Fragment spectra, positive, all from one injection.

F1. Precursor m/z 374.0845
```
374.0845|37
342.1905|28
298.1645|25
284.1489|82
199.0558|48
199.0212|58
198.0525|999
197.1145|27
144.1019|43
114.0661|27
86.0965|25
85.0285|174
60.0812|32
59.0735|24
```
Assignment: Likely formula C16H17NO8 ([M+Na]+, ion C16H17NNaO8+). Another ion of the same compound would help confirm this. Eluted at 2.5 min.
Peak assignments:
- m/z 85.0285 C4H5O2+
- m/z 198.0525 C10H9NNaO2+
- m/z 199.0212 C6H8NaO6+
- m/z 374.0845 C16H17NNaO8+ precursor

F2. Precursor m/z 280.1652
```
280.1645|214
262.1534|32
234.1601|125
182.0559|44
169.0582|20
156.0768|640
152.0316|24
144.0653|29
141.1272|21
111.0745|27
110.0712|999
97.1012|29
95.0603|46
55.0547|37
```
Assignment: FA 8:1 amide of histidine, C14H21N3O3, [M+H]+ (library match). The chain is known only by its carbons and double bonds. Eluted at 2.6 min.
Peak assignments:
- m/z 55.0547 C4H7+
- m/z 95.0603 C5H7N2+
- m/z 97.1012 C7H13+
- m/z 110.0712 C5H8N3+
- m/z 141.1272 C9H17O+
- m/z 144.0653 C6H10NO3+
- m/z 156.0768 C6H10N3O2+
- m/z 182.0559 C7H8N3O3+ (loss of C7H14)
- m/z 234.1601 C13H20N3O+ (loss of CH2O2)
- m/z 280.1645 C14H22N3O3+ precursor

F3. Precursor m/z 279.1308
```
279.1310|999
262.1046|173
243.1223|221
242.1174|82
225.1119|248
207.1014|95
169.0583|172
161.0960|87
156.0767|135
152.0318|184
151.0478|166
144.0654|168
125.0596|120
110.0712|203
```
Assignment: Likely formula C12H20N2O4 ([M+Na]+, ion C12H20N2NaO4+). Eluted at 2.6 min.
Peak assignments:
- m/z 125.0596 C7H9O2+
- m/z 144.0654 C6H10NO3+
- m/z 151.0478 C5H8N2NaO2+
- m/z 152.0318 C5H7NNaO3+
- m/z 161.0960 C11H13O+
- m/z 169.0583 C5H10N2NaO3+
- m/z 207.1014 C12H15O3+ (loss of H5N2NaO)
- m/z 225.1119 C12H17O4+ (loss of H3N2Na)
- m/z 262.1046 C12H17NNaO4+ (loss of NH3)
- m/z 279.1310 C12H20N2NaO4+ precursor

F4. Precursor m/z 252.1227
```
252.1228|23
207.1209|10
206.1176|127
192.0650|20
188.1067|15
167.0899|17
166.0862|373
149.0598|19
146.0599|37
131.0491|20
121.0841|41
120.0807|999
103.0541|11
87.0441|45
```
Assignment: Likely formula C13H17NO4 ([M+H]+, ion C13H18NO4+). Likely class: Carboxylic acids and derivatives. Eluted at 2.6 min.
Peak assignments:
- m/z 87.0441 C4H7O2+
- m/z 120.0807 C8H10N+
- m/z 166.0862 C9H12NO2+ (loss of C4H6O2)
- m/z 206.1176 C12H16NO2+ (loss of CH2O2)
- m/z 252.1228 C13H18NO4+ precursor

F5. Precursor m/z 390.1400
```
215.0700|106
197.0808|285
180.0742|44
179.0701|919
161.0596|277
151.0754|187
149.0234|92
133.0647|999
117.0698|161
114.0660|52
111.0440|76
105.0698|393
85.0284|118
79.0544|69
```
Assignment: Likely formula C16H20O10 ([M+NH4]+, ion C16H24NO10+). Eluted at 2.6 min.
Peak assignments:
- m/z 79.0544 C6H7+
- m/z 85.0284 C4H5O2+
- m/z 105.0698 C8H9+
- m/z 111.0440 C6H7O2+
- m/z 117.0698 C9H9+
- m/z 133.0647 C9H9O+
- m/z 149.0234 C8H5O3+
- m/z 151.0754 C9H11O2+
- m/z 161.0596 C10H9O2+
- m/z 179.0701 C10H11O3+
- m/z 197.0808 C10H13O4+
- m/z 215.0700 C13H11O3+

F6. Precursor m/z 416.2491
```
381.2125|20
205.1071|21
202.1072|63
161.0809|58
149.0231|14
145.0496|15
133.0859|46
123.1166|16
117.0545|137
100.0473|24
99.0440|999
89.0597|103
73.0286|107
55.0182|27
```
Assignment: Likely formula C17H34O10 ([M+NH4]+, ion C17H38NO10+). Eluted at 2.6 min.
Possible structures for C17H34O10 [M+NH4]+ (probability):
- 0.26 O=C(O)CCOCCOCCOCCOCCOCCOCCOCCO
- 0.05 O=C(CCOCCOCCOCCOCCOCCOCCO)OCCO (in silico)
- 0.03 O=C(CCOCCOCCOCCOCCO)OCCOCCOCCO (in silico)
- 0.66 other
Peak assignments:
- m/z 73.0286 C3H5O2+
- m/z 89.0597 C4H9O2+
- m/z 99.0440 C5H7O2+
- m/z 117.0545 C5H9O3+
- m/z 133.0859 C6H13O3+
- m/z 161.0809 C7H13O4+
- m/z 202.1072 C9H16NO4+

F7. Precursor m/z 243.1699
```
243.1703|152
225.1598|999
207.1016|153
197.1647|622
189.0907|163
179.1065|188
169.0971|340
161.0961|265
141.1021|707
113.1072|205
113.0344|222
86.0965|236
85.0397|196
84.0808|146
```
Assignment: Likely formula C12H22N2O3 ([M+H]+, ion C12H23N2O3+). Eluted at 2.7 min.
Peak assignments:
- m/z 84.0808 C5H10N+
- m/z 85.0397 C3H5N2O+
- m/z 86.0965 C5H12N+
- m/z 113.0344 C4H5N2O2+
- m/z 113.1072 C6H13N2+
- m/z 141.1021 C7H13N2O+
- m/z 161.0961 C11H13O+ (loss of CH10N2O2)
- m/z 169.0971 C8H13N2O2+ (loss of C4H10O)
- m/z 179.1065 C11H15O2+ (loss of CH8N2O)
- m/z 197.1647 C11H21N2O+ (loss of CH2O2)
- m/z 225.1598 C12H21N2O2+ (loss of H2O)
- m/z 243.1703 C12H23N2O3+ precursor

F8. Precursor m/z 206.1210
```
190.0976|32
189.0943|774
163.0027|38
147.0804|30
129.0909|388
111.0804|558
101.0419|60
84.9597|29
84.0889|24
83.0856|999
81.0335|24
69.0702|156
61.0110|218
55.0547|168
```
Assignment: Tentative composition C9H20NO2S+. Eluted at 2.7 min.
Peak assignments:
- m/z 55.0547 C4H7+
- m/z 61.0110 C2H5S+
- m/z 69.0702 C5H9+
- m/z 83.0856 C6H11+
- m/z 101.0419 C5H9S+
- m/z 111.0804 C7H11O+ (loss of C2H9NOS)
- m/z 129.0909 C7H13O2+ (loss of C2H7NS)
- m/z 189.0943 C9H17O2S+ (loss of NH3)

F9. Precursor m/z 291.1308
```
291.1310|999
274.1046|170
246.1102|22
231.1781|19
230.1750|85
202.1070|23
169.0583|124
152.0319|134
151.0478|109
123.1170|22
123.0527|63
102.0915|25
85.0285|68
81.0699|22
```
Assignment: Likely formula C13H20N2O4 ([M+Na]+, ion C13H20N2NaO4+). Likely class: Carboxylic acids and derivatives. Eluted at 2.7 min.
Peak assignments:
- m/z 81.0699 C6H9+
- m/z 85.0285 C4H5O2+
- m/z 102.0915 C5H12NO+
- m/z 123.0527 C4H8N2NaO+
- m/z 123.1170 C9H15+
- m/z 151.0478 C5H8N2NaO2+
- m/z 152.0319 C5H7NNaO3+
- m/z 169.0583 C5H10N2NaO3+
- m/z 202.1070 C9H16NO4+ (loss of C4H4NNa)
- m/z 246.1102 C12H17NNaO3+ (loss of CH3NO)
- m/z 274.1046 C13H17NNaO4+ (loss of NH3)
- m/z 291.1310 C13H20N2NaO4+ precursor

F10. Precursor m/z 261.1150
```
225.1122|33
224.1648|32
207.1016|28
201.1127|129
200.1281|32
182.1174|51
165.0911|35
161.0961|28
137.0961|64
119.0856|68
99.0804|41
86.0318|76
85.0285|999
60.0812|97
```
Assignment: Composition C12H21O4S+; not identified further. Another ion of the same compound would help confirm this. Eluted at 2.7 min.
Peak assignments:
- m/z 85.0285 C4H5O2+
- m/z 99.0804 C6H11O+
- m/z 119.0856 C9H11+
- m/z 137.0961 C9H13O+
- m/z 201.1127 C10H17O4+ (loss of C2H4S)

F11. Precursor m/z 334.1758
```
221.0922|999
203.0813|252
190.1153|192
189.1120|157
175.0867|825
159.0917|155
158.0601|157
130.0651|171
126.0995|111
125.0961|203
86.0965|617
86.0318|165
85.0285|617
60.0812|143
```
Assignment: Likely formula C17H23N3O4 ([M+H]+, ion C17H24N3O4+). Eluted at 2.7 min.
Possible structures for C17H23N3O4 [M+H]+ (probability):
- 0.11 CC(C)CC(N)C(=O)NC(CC1C(=O)Nc2ccccc21)C(=O)O (in silico)
- 0.89 other
Peak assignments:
- m/z 60.0812 C3H10N+
- m/z 85.0285 C4H5O2+
- m/z 86.0965 C5H12N+
- m/z 125.0961 C8H13O+
- m/z 130.0651 C9H8N+
- m/z 158.0601 C10H8NO+
- m/z 159.0917 C10H11N2+
- m/z 175.0867 C10H11N2O+
- m/z 189.1120 C9H17O4+
- m/z 203.0813 C11H11N2O2+
- m/z 221.0922 C11H13N2O3+

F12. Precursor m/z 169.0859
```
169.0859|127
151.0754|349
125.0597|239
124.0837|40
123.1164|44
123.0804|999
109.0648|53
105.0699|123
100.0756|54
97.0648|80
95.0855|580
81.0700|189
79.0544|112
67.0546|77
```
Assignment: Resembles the [M+H]+ spectrum of Terrein (CCCC1CC(=O)C(=O)C1=O, m/z 155.0703); the precursor differs by +CH2. Likely C9H12O3, observed as [M+H]+. Reads as one more CH2 (methylated form or homolog). The formula is firmer than the structure. Eluted at 2.8 min.
Peak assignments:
- m/z 67.0546 C5H7+
- m/z 79.0544 C6H7+ (loss of C3H6O3)
- m/z 81.0700 C6H9+ (loss of C3H4O3)
- m/z 95.0855 C7H11+ (loss of C2H2O3)
- m/z 97.0648 C6H9O+ (loss of C3H4O2)
- m/z 105.0699 C8H9+ (loss of CH2O2 + H2O)
- m/z 109.0648 C7H9O+ (loss of C2H4O2)
- m/z 123.0804 C8H11O+ (loss of CH2O2)
- m/z 125.0597 C7H9O2+ (loss of C2H4O)
- m/z 151.0754 C9H11O2+ (loss of H2O)
- m/z 169.0859 C9H13O3+ precursor

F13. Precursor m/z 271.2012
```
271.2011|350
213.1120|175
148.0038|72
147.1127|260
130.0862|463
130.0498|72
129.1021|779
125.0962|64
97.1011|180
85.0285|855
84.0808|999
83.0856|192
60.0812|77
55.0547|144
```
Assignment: Level 3: related to the [M+H-H2O]+ ion of 3-hydroxylauroyl lysine, CCCCCCCCCC(O)CC(=O)NC(CCCCN)C(=O)O, with -C4H8 (-56.0626 Da). That gives C14H27N2O3+. The scaffold is a hypothesis. Eluted at 2.8 min.
Peak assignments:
- m/z 55.0547 C4H7+
- m/z 83.0856 C6H11+
- m/z 84.0808 C5H10N+
- m/z 97.1011 C7H13+
- m/z 125.0962 C8H13O+
- m/z 129.1021 C6H13N2O+
- m/z 130.0862 C6H12NO2+
- m/z 147.1127 C6H15N2O2+
- m/z 271.2011 C14H27N2O3+ precursor

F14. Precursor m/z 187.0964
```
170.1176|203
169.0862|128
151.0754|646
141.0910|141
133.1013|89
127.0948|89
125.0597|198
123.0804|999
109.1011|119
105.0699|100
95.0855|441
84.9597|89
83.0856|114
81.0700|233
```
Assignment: Composition C9H15O4+; not identified further. Eluted at 2.8 min.
Peak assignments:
- m/z 81.0700 C6H9+
- m/z 83.0856 C6H11+
- m/z 95.0855 C7H11+ (loss of C2H4O4)
- m/z 105.0699 C8H9+ (loss of CH6O4)
- m/z 109.1011 C8H13+ (loss of CH2O4)
- m/z 123.0804 C8H11O+ (loss of CH2O2 + H2O)
- m/z 125.0597 C7H9O2+ (loss of C2H6O2)
- m/z 141.0910 C8H13O2+ (loss of CH2O2)
- m/z 151.0754 C9H11O2+ (loss of 2 H2O)
- m/z 169.0862 C9H13O3+ (loss of H2O)

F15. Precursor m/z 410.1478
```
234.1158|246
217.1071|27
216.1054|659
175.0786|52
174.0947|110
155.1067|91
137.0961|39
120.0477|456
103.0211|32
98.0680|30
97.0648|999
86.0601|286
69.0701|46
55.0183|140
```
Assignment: Likely formula C16H27NO9S ([M+H]+, ion C16H28NO9S+). Eluted at 2.8 min.
Peak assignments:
- m/z 55.0183 C3H3O+
- m/z 69.0701 C5H9+
- m/z 86.0601 C4H8NO+
- m/z 97.0648 C6H9O+
- m/z 120.0477 C4H10NOS+
- m/z 155.1067 C9H15O2+
- m/z 174.0947 C8H16NOS+
- m/z 175.0786 C8H15O2S+
- m/z 216.1054 C10H18NO2S+
- m/z 234.1158 C10H20NO3S+

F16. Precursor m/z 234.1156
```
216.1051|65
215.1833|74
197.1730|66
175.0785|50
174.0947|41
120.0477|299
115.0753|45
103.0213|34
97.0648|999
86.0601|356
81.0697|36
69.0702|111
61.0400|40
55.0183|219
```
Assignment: Composition C10H20NO3S+; not identified further. Likely class: Fatty Acyls. Eluted at 2.8 min.
Peak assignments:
- m/z 55.0183 C3H3O+
- m/z 69.0702 C5H9+
- m/z 86.0601 C4H8NO+
- m/z 97.0648 C6H9O+
- m/z 115.0753 C6H11O2+
- m/z 120.0477 C4H10NOS+
- m/z 174.0947 C8H16NOS+ (loss of C2H4O2)
- m/z 175.0785 C8H15O2S+ (loss of C2H5NO)
- m/z 216.1051 C10H18NO2S+ (loss of H2O)

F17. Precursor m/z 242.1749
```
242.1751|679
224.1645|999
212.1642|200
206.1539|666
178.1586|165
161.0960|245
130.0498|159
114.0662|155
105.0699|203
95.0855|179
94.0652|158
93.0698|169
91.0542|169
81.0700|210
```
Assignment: Composition C13H24NO3+; not identified further. Eluted at 2.8 min.
Peak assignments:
- m/z 81.0700 C6H9+
- m/z 91.0542 C7H7+
- m/z 93.0698 C7H9+
- m/z 94.0652 C6H8N+
- m/z 95.0855 C7H11+
- m/z 105.0699 C8H9+
- m/z 130.0498 C5H8NO3+
- m/z 161.0960 C11H13O+ (loss of C2H11NO2)
- m/z 178.1586 C12H20N+ (loss of CH2O2 + H2O)
- m/z 206.1539 C13H20NO+ (loss of 2 H2O)
- m/z 212.1642 C12H22NO2+ (loss of CH2O)
- m/z 224.1645 C13H22NO2+ (loss of H2O)
- m/z 242.1751 C13H24NO3+ precursor

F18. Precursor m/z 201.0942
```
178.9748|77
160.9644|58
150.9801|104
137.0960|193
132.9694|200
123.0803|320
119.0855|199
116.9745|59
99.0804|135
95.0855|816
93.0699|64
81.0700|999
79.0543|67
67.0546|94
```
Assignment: Composition C10H17O2S+; not identified further. Eluted at 2.9 min.
Peak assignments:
- m/z 67.0546 C5H7+
- m/z 79.0543 C6H7+
- m/z 81.0700 C6H9+
- m/z 93.0699 C7H9+
- m/z 95.0855 C7H11+
- m/z 99.0804 C6H11O+
- m/z 119.0855 C9H11+ (loss of CH6O2S)
- m/z 123.0803 C8H11O+ (loss of C2H6OS)
- m/z 137.0960 C9H13O+ (loss of CH4OS)

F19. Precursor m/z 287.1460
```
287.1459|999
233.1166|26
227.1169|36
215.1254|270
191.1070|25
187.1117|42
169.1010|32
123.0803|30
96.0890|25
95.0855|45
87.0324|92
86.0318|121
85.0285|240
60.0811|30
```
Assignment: Likely formula C12H24O6 ([M+Na]+, ion C12H24NaO6+). Eluted at 2.9 min.
Possible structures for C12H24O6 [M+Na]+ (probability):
- 0.11 3-[2-[2-(2-propoxyethoxy)ethoxy]ethoxy]propanoic acid, CCCOCCOCCOCCOCCC(=O)O
- 0.04 2-hexoxy-6-(hydroxymethyl)oxane-3,4,5-triol, CCCCCCOC1OC(CO)C(O)C(O)C1O
- 0.85 other
Peak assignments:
- m/z 85.0285 C4H5O2+
- m/z 95.0855 C7H11+
- m/z 123.0803 C8H11O+
- m/z 191.1070 C12H15O2+ (loss of H9NaO4)
- m/z 215.1254 C9H20NaO4+ (loss of C3H4O2)
- m/z 287.1459 C12H24NaO6+ precursor

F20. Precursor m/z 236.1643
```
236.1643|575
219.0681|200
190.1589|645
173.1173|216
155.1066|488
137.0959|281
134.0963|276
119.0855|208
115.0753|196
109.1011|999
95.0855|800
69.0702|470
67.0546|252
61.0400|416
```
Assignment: Likely formula C14H21NO2 ([M+H]+, ion C14H22NO2+). Likely class: Carboxylic acids and derivatives. Eluted at 3.0 min.
Possible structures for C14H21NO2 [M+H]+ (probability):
- 0.35 2-(pentylamino)-3-phenylpropanoic acid, CCCCCNC(Cc1ccccc1)C(=O)O
- 0.17 2-(3-methylbutylamino)-3-phenylpropanoic acid, CC(C)CCNC(Cc1ccccc1)C(=O)O
- 0.48 other
Peak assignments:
- m/z 67.0546 C5H7+
- m/z 69.0702 C5H9+
- m/z 95.0855 C7H11+
- m/z 109.1011 C8H13+
- m/z 115.0753 C6H11O2+
- m/z 119.0855 C9H11+
- m/z 134.0963 C9H12N+
- m/z 137.0959 C9H13O+ (loss of C5H9NO)
- m/z 155.1066 C9H15O2+ (loss of C5H7N)
- m/z 190.1589 C13H20N+ (loss of CH2O2)
- m/z 236.1643 C14H22NO2+ precursor

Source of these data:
Organism: Homo sapiens
MS platform: Q Exactive
Preparation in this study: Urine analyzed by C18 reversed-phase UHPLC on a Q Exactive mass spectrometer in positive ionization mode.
Sample: material: urine; clinical group: healthy; method: C18 RP-UHPLC positive mode, Q Exactive
Title: SEED Grants - - Urine
Accession: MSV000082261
